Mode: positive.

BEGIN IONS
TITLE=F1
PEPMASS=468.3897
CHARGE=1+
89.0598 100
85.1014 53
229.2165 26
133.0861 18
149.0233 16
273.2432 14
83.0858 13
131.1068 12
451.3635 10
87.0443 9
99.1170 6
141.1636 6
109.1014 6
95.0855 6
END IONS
Ion C24H54NO7+, likely [M+NH4]+ of C24H50O7; structure open. Class: Organooxygen compounds. Retention 10.8 min.
Assigned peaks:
- m/z 451.3635 C24H51O7+ loss of NH3
- m/z 229.2165 C14H29O2+
- m/z 141.1636 C10H21+
- m/z 131.1068 C7H15O2+
- m/z 109.1014 C8H13+
- m/z 99.1170 C7H15+
- m/z 95.0855 C7H11+
- m/z 87.0443 C4H7O2+
- m/z 85.1014 C6H13+
- m/z 83.0858 C6H11+

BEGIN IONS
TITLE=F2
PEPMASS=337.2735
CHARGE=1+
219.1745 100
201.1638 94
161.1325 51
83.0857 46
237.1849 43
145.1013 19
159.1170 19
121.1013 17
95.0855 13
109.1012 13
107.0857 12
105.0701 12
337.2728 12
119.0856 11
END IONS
Composition C21H37O3+; not identified further. Retention 10.9 min.
Assigned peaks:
- m/z 337.2728 C21H37O3+ precursor
- m/z 237.1849 C15H25O2+
- m/z 219.1745 C15H23O+
- m/z 161.1325 C12H17+
- m/z 159.1170 C12H15+
- m/z 145.1013 C11H13+
- m/z 121.1013 C9H13+
- m/z 119.0856 C9H11+
- m/z 109.1012 C8H13+
- m/z 107.0857 C8H11+
- m/z 105.0701 C8H9+
- m/z 95.0855 C7H11+
- m/z 83.0857 C6H11+

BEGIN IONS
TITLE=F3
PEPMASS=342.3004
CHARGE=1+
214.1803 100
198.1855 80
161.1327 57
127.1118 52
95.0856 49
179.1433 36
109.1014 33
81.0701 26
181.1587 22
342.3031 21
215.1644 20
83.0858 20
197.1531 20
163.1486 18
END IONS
Composition C20H40NO3+; not identified further. Retention 10.9 min.
Assigned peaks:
- m/z 342.3031 C20H40NO3+ precursor
- m/z 215.1644 C12H23O3+
- m/z 214.1803 C12H24NO2+
- m/z 198.1855 C12H24NO+
- m/z 197.1531 C12H21O2+
- m/z 181.1587 C12H21O+
- m/z 179.1433 C12H19O+
- m/z 163.1486 C12H19+
- m/z 161.1327 C12H17+
- m/z 127.1118 C8H15O+
- m/z 109.1014 C8H13+
- m/z 95.0856 C7H11+
- m/z 83.0858 C6H11+
- m/z 81.0701 C6H9+

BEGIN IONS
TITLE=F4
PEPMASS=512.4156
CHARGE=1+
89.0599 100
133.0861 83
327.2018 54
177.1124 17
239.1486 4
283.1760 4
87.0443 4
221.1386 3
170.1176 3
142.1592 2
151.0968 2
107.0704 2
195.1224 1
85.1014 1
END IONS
Ion C26H58NO8+, likely [M+NH4]+ of C26H54O8; structure open. Class: Organooxygen compounds. Retention 10.9 min.
Assigned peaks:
- m/z 327.2018 C14H31O8+
- m/z 283.1760 C12H27O7+
- m/z 239.1486 C10H23O6+
- m/z 177.1124 C8H17O4+
- m/z 133.0861 C6H13O3+
- m/z 89.0599 C4H9O2+
Structure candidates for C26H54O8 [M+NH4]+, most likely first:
- Dodecylheptaglycol, CCCCCCCCCCCCOCCOCCOCCOCCOCCOCCOCCO, p=0.30
- CCCCCCCCCCC(C)OCCOCCOCCOCCOCCOCCOCCO (in silico), p=0.05
- something else, p=0.65

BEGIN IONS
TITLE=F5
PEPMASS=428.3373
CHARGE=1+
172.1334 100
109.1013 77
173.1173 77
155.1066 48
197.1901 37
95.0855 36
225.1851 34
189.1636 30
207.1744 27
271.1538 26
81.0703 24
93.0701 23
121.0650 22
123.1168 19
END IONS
Composition C24H46NO5+; not identified further. Retention 10.9 min.
Assigned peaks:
- m/z 271.1538 C14H23O5+
- m/z 225.1851 C14H25O2+
- m/z 207.1744 C14H23O+
- m/z 197.1901 C13H25O+
- m/z 189.1636 C14H21+
- m/z 173.1173 C9H17O3+
- m/z 172.1334 C9H18NO2+
- m/z 155.1066 C9H15O2+
- m/z 123.1168 C9H15+
- m/z 121.0650 C8H9O+
- m/z 109.1013 C8H13+
- m/z 95.0855 C7H11+
- m/z 93.0701 C7H9+
- m/z 81.0703 C6H9+

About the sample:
Source given for the study: environmental samples
Acquired on: Q Exactive
Run details: material: reef water dissolved organic matter; setting: coral reef
Dataset: Moorea2021 Diel PearlJam Recharge
